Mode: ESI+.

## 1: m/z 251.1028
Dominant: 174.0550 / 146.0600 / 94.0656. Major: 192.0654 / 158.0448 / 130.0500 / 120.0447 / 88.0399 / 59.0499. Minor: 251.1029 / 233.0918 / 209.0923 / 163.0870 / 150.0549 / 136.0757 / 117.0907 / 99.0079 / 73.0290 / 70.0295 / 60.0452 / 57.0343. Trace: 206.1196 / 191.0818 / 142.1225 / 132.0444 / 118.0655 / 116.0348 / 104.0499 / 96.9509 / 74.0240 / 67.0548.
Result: Level 2: C12H14N2O4 | [M+H]+ | CC(=O)NC(CC(=O)c1ccccc1N)C(=O)O. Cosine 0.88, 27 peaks. Retention 5.4 min.
Fragment ions: 60.0452 = C2H6NO+; 67.0548 = C5H7+; 70.0295 = C3H4NO+; 74.0240 = C2H4NO2+; 88.0399 = C3H6NO2+; 94.0656 = C6H8N+; 99.0079 = C4H3O3+; 104.0499 = C7H6N+; 116.0348 = C4H6NO3+; 120.0447 = C7H6NO+; 130.0500 = C5H8NO3+; 132.0444 = C8H6NO+; 136.0757 = C8H10NO+; 146.0600 = C9H8NO+; 150.0549 = C8H8NO2+; 158.0448 = C6H8NO4+; 163.0870 = C9H11N2O+; 174.0550 = C10H8NO2+; 191.0818 = C10H11N2O2+; 192.0654 = C10H10NO3+; 209.0923 = C10H13N2O3+; 251.1029 = C12H15N2O4+ (precursor)

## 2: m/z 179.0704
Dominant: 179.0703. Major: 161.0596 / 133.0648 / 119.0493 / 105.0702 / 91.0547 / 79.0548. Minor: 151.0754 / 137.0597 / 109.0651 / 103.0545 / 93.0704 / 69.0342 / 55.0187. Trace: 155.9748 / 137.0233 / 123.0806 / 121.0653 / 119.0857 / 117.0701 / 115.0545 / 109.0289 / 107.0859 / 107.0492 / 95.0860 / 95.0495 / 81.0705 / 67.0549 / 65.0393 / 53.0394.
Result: Composition C10H11O3+; not identified further. May be an in-source fragment. (p = 1.00). Retention 5.5 min.
Fragment ions: 53.0394 = C4H5+; 55.0187 = C3H3O+; 65.0393 = C5H5+; 67.0549 = C5H7+; 69.0342 = C4H5O+; 79.0548 = C6H7+; 81.0705 = C6H9+; 91.0547 = C7H7+; 93.0704 = C7H9+; 95.0495 = C6H7O+; 95.0860 = C7H11+; 103.0545 = C8H7+; 105.0702 = C8H9+; 107.0492 = C7H7O+; 107.0859 = C8H11+; 109.0651 = C7H9O+; 115.0545 = C9H7+; 119.0493 = C8H7O+; 123.0806 = C8H11O+; 133.0648 = C9H9O+; 137.0597 = C8H9O2+; 151.0754 = C9H11O2+; 161.0596 = C10H9O2+; 179.0703 = C10H11O3+ (precursor)

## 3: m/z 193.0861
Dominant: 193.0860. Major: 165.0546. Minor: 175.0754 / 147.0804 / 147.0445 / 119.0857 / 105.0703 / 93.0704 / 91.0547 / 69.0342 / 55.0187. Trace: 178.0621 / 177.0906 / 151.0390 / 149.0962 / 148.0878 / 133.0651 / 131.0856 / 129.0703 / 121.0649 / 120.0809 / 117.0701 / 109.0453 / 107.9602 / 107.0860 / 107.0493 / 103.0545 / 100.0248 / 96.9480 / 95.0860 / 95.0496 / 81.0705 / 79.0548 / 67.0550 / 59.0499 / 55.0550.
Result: Composition C11H13O3+; not identified further. May be an in-source fragment. (p = 0.99). Retention 5.5 min.
Fragment ions: 55.0187 = C3H3O+; 55.0550 = C4H7+; 59.0499 = C3H7O+; 67.0550 = C5H7+; 69.0342 = C4H5O+; 79.0548 = C6H7+; 81.0705 = C6H9+; 91.0547 = C7H7+; 93.0704 = C7H9+; 95.0496 = C6H7O+; 95.0860 = C7H11+; 103.0545 = C8H7+; 105.0703 = C8H9+; 107.0493 = C7H7O+; 107.0860 = C8H11+; 117.0701 = C9H9+; 119.0857 = C9H11+; 121.0649 = C8H9O+; 129.0703 = C10H9+; 131.0856 = C10H11+; 133.0651 = C9H9O+; 147.0445 = C9H7O2+; 147.0804 = C10H11O+; 149.0962 = C10H13O+; 151.0390 = C8H7O3+; 165.0546 = C9H9O3+; 175.0754 = C11H11O2+; 178.0621 = C10H10O3+•; 193.0860 = C11H13O3+ (precursor)

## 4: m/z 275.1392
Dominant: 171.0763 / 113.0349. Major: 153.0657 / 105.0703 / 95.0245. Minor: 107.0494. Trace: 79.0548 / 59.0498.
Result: Likely formula C15H18N2O3 ([M+H]+, ion C15H19N2O3+). Likely class: Azoles. (p = 0.94). Retention 5.6 min.
Structure candidates for C15H18N2O3 [M+H]+, most likely first: 13% CC(c1ccccc1)n1cncc1C(=O)OCCCO (in silico); 7% CC(CO)OC(=O)c1cncn1C(C)c1ccccc1; 6% CC(O)COC(=O)c1cncn1C(C)c1ccccc1 (in silico); 4% Methoxyetomidate, COCCOC(=O)c1cncn1C(C)c1ccccc1; 70% not listed
Fragment ions: 95.0245 = C4H3N2O+; 105.0703 = C8H9+; 107.0494 = C7H7O+; 113.0349 = C4H5N2O2+; 153.0657 = C7H9N2O2+; 171.0763 = C7H11N2O3+

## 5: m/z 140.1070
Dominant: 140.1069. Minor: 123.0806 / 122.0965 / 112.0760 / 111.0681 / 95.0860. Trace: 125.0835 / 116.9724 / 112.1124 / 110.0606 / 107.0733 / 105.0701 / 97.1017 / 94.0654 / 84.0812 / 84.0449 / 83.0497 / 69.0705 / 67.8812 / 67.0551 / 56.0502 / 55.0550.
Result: Composition C8H14NO+; not identified further. (p = 0.99). Retention 5.7 min.
Fragment ions: 55.0550 = C4H7+; 56.0502 = C3H6N+; 67.0551 = C5H7+; 69.0705 = C5H9+; 83.0497 = C5H7O+; 84.0449 = C4H6NO+; 84.0812 = C5H10N+; 94.0654 = C6H8N+; 95.0860 = C7H11+; 97.1017 = C7H13+; 105.0701 = C8H9+; 110.0606 = C6H8NO+; 112.0760 = C6H10NO+; 112.1124 = C7H14N+; 122.0965 = C8H12N+; 123.0806 = C8H11O+; 140.1069 = C8H14NO+ (precursor)

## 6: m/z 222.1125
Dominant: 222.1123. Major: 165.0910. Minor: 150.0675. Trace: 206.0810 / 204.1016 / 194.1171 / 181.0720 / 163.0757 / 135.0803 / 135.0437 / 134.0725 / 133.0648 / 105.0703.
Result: Composition C12H16NO3+; not identified further. Likely class: Isoquinolines and derivatives. (p = 1.00). Retention 5.7 min.
Fragment ions: 105.0703 = C8H9+; 133.0648 = C9H9O+; 150.0675 = C9H10O2+•; 165.0910 = C10H13O2+; 222.1123 = C12H16NO3+ (precursor)

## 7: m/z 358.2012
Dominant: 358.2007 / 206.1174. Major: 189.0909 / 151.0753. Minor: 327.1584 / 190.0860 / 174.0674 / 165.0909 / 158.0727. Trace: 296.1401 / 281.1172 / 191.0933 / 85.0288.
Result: Composition C21H28NO4+; not identified further. Likely class: Isoquinolines and derivatives. (p = 1.00). Retention 5.7 min.
Fragment ions: 151.0753 = C9H11O2+; 165.0909 = C10H13O2+; 189.0909 = C12H13O2+; 190.0860 = C11H12NO2+; 206.1174 = C12H16NO2+; 358.2007 = C21H28NO4+ (precursor)

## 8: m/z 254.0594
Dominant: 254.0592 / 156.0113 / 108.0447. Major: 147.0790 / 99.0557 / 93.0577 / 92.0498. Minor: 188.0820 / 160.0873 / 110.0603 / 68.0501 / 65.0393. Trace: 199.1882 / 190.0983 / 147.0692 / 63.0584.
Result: Likely formula C10H11N3O3S ([M+H]+, ion C10H12N3O3S+). Likely class: Benzene and substituted derivatives. (p = 1.00). Retention 5.9 min.
Fragment ions: 65.0393 = C5H5+; 68.0501 = C4H6N+; 92.0498 = C6H6N+; 93.0577 = C6H7N+•; 99.0557 = C4H7N2O+; 108.0447 = C6H6NO+; 110.0603 = C6H8NO+; 147.0790 = C8H9N3+•; 156.0113 = C6H6NO2S+; 160.0873 = C9H10N3+; 188.0820 = C10H10N3O+; 190.0983 = C10H12N3O+; 254.0592 = C10H12N3O3S+ (precursor)

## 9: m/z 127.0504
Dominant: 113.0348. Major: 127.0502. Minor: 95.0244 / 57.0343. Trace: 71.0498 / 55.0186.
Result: Composition C5H7N2O2+; not identified further. Likely class: Azoles. May be an in-source fragment. (p = 1.00). Retention 5.9 min.
Fragment ions: 57.0343 = C3H5O+; 95.0244 = C4H3N2O+; 113.0348 = C4H5N2O2+; 127.0502 = C5H7N2O2+ (precursor)

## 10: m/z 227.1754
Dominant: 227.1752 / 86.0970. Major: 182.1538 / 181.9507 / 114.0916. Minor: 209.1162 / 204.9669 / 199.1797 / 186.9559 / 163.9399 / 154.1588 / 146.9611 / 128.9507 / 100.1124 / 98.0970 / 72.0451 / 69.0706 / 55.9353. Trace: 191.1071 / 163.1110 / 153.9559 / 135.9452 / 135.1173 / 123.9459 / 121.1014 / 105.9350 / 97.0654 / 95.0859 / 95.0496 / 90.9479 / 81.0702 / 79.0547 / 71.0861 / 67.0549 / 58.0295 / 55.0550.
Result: Likely formula C12H22N2O2 ([M+H]+, ion C12H23N2O2+). Likely class: Carboxylic acids and derivatives. (p = 0.91). Retention 5.9 min.
Structure candidates for C12H22N2O2 [M+H]+, most likely first: 14% Cyclo(L-leucyl-leucyl), CC(C)CC1NC(=O)C(CC(C)C)NC1=O; 5% cyclo(L-isoleucyl-isoleucyl), CCC(C)C1NC(=O)C(C(C)CC)NC1=O; 4% Cyclo-(Leu-Ile), CCC(C)C1N=C(O)C(CC(C)C)N=C1O; 77% not listed
Fragment ions: 69.0706 = C5H9+; 72.0451 = C3H6NO+; 86.0970 = C5H12N+; 98.0970 = C6H12N+; 100.1124 = C6H14N+; 114.0916 = C6H12NO+; 154.1588 = C10H20N+; 182.1538 = C11H20NO+; 227.1752 = C12H23N2O2+ (precursor)

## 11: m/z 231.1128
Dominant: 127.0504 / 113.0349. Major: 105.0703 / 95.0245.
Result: Composition C13H15N2O2+; not identified further. Likely class: Azoles. (p = 1.00). Retention 5.9 min.
Fragment ions: 95.0245 = C4H3N2O+; 105.0703 = C8H9+; 113.0349 = C4H5N2O2+; 127.0504 = C5H7N2O2+

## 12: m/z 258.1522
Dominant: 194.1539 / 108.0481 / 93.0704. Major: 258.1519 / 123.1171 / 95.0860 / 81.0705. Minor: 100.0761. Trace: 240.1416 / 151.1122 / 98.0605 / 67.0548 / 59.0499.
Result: Composition C13H24NO2S+; not identified further. (p = 0.98). Retention 5.9 min.
Fragment ions: 81.0705 = C6H9+; 93.0704 = C7H9+; 95.0860 = C7H11+; 100.0761 = C5H10NO+; 108.0481 = C3H10NOS+; 123.1171 = C9H15+; 194.1539 = C12H20NO+; 258.1519 = C13H24NO2S+ (precursor)

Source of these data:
Source: Homo sapiens
Study design: Human samples measured on a Q Exactive instrument, with pooled QC and blank runs.
Method: Q Exactive
Data set: data grenoble-08-06-2020-blabla
Keywords: chu
MassIVE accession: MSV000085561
